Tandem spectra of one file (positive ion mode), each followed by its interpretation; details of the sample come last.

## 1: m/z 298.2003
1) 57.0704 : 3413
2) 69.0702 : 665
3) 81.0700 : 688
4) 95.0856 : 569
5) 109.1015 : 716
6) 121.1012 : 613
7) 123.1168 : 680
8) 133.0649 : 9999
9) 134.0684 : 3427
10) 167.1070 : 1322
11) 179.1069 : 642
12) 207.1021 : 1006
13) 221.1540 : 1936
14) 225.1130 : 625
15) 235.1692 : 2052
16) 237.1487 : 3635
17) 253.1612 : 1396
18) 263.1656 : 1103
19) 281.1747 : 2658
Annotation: C16H28NO4+; most likely C16H24O4 as [M+NH4]+. No structure assigned. (p = 0.92). It comes off at 218 s.
Fragment ions: 281.1747 C16H25O4+ (NH3 lost) | 263.1656 C16H23O3+ (H2O + NH3 lost) | 237.1487 C14H21O3+ (C2H7NO lost) | 235.1692 C15H23O2+ (CH5NO2 lost) | 225.1130 C12H17O4+ (C4H11N lost) | 221.1540 C14H21O2+ (C2H7NO2 lost) | 179.1069 C11H15O2+ | 167.1070 C10H15O2+ | 133.0649 C9H9O+ | 123.1168 C9H15+ | 121.1012 C9H13+ | 109.1015 C8H13+ | 95.0856 C7H11+ | 81.0700 C6H9+ | 69.0702 C5H9+ | 57.0704 C4H9+

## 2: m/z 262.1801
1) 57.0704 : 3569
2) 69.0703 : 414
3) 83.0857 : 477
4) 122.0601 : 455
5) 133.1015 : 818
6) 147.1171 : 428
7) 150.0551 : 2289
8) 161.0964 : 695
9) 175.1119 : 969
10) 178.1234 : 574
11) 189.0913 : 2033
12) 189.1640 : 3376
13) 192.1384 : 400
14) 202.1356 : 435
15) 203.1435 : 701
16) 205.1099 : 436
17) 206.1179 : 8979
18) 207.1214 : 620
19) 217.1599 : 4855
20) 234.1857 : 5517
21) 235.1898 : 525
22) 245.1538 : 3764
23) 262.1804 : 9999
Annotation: Composition C16H24NO2+; not identified further. (p = 1.00). It comes off at 218 s.
Fragment ions: 262.1804 precursor | 245.1538 C16H21O2+ (NH3 lost) | 234.1857 C15H24NO+ (CO lost) | 217.1599 C15H21O+ (CH3NO lost) | 206.1179 C12H16NO2+ (C4H8 lost) | 203.1435 C14H19O+ (C2H5NO lost) | 192.1384 C12H18NO+ (C4H6O lost) | 189.1640 C14H21+ (C2H3NO2 lost) | 189.0913 C12H13O2+ (C4H11N lost) | 178.1234 C11H16NO+ (C5H8O lost) | 175.1119 C12H15O+ (C4H9NO lost) | 161.0964 C11H13O+ | 150.0551 C8H8NO2+ | 147.1171 C11H15+ | 133.1015 C10H13+ | 122.0601 C7H8NO+ | 83.0857 C6H11+ | 69.0703 C5H9+ | 57.0704 C4H9+

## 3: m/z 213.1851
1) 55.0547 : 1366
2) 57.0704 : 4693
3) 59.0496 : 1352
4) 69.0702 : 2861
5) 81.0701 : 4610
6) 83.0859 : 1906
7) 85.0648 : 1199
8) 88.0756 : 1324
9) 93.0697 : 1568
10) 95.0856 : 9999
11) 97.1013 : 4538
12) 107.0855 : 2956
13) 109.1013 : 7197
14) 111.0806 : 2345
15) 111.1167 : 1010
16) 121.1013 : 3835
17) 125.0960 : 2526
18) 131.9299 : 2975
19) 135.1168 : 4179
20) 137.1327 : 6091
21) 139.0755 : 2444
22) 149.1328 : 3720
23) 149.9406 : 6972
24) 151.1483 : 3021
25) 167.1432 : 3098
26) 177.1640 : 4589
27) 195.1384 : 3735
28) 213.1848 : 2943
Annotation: C13H25O2+; most likely C13H24O2 as [M+H]+. No structure assigned. (p = 0.98). It comes off at 221 s.
Fragment ions: 213.1848 precursor | 177.1640 C13H21+ (2 H2O lost) | 167.1432 C11H19O+ (C2H6O lost) | 151.1483 C11H19+ (C2H6O2 lost) | 149.1328 C11H17+ (C2H8O2 lost) | 137.1327 C10H17+ (C3H8O2 lost) | 135.1168 C10H15+ (C3H10O2 lost) | 125.0960 C8H13O+ (C5H12O lost) | 111.1167 C8H15+ | 111.0806 C7H11O+ | 109.1013 C8H13+ | 107.0855 C8H11+ | 97.1013 C7H13+ | 95.0856 C7H11+ | 93.0697 C7H9+ | 85.0648 C5H9O+ | 83.0859 C6H11+ | 81.0701 C6H9+ | 69.0702 C5H9+ | 59.0496 C3H7O+ | 57.0704 C4H9+ | 55.0547 C4H7+

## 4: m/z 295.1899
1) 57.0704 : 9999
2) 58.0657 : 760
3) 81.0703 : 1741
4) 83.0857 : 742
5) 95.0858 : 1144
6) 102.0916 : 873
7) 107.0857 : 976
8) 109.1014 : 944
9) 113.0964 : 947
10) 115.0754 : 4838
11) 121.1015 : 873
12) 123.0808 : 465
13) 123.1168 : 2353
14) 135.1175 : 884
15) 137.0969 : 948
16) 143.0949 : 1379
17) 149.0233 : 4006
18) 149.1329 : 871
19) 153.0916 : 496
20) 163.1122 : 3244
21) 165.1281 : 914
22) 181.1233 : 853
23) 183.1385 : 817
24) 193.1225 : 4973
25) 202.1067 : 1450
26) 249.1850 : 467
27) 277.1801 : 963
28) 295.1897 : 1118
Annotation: Composition C17H27O4+; not identified further. (p = 1.00). It comes off at 217 s.
Fragment ions: 295.1897 precursor | 277.1801 C17H25O3+ (H2O lost) | 249.1850 C16H25O2+ (CH2O2 lost) | 193.1225 C12H17O2+ | 183.1385 C11H19O2+ | 181.1233 C11H17O2+ | 165.1281 C11H17O+ | 163.1122 C11H15O+ | 153.0916 C9H13O2+ | 149.1329 C11H17+ | 149.0233 C8H5O3+ | 137.0969 C9H13O+ | 135.1175 C10H15+ | 123.1168 C9H15+ | 123.0808 C8H11O+ | 121.1015 C9H13+ | 115.0754 C6H11O2+ | 113.0964 C7H13O+ | 109.1014 C8H13+ | 107.0857 C8H11+ | 95.0858 C7H11+ | 83.0857 C6H11+ | 81.0703 C6H9+ | 57.0704 C4H9+

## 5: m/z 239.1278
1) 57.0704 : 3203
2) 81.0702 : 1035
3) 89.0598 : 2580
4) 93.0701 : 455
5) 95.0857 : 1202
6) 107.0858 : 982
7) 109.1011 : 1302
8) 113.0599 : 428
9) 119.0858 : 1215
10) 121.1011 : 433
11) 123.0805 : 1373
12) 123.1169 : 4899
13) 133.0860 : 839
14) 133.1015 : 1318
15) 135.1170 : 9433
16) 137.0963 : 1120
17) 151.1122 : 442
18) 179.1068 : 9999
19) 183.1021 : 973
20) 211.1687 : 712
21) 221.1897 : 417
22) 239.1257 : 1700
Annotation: C13H19O4+; most likely C13H18O4 as [M+H]+. No structure assigned. (p = 0.95). It comes off at 219 s.
Fragment ions: 239.1257 precursor | 183.1021 C10H15O3+ (C3H4O lost) | 179.1068 C11H15O2+ (C2H4O2 lost) | 151.1122 C10H15O+ (C3H4O3 lost) | 137.0963 C9H13O+ | 135.1170 C10H15+ | 133.1015 C10H13+ | 133.0860 C6H13O3+ | 123.1169 C9H15+ | 123.0805 C8H11O+ | 121.1011 C9H13+ | 119.0858 C9H11+ | 113.0599 C6H9O2+ | 109.1011 C8H13+ | 107.0858 C8H11+ | 95.0857 C7H11+ | 93.0701 C7H9+ | 89.0598 C4H9O2+ | 81.0702 C6H9+ | 57.0704 C4H9+

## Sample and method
Source given for the study: environmental samples
Mass spectrometer: Q Exactive
Preparation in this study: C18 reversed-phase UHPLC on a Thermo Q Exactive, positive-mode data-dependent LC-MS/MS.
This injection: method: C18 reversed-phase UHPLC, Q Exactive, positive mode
Title: EMP 500 Metabolomics
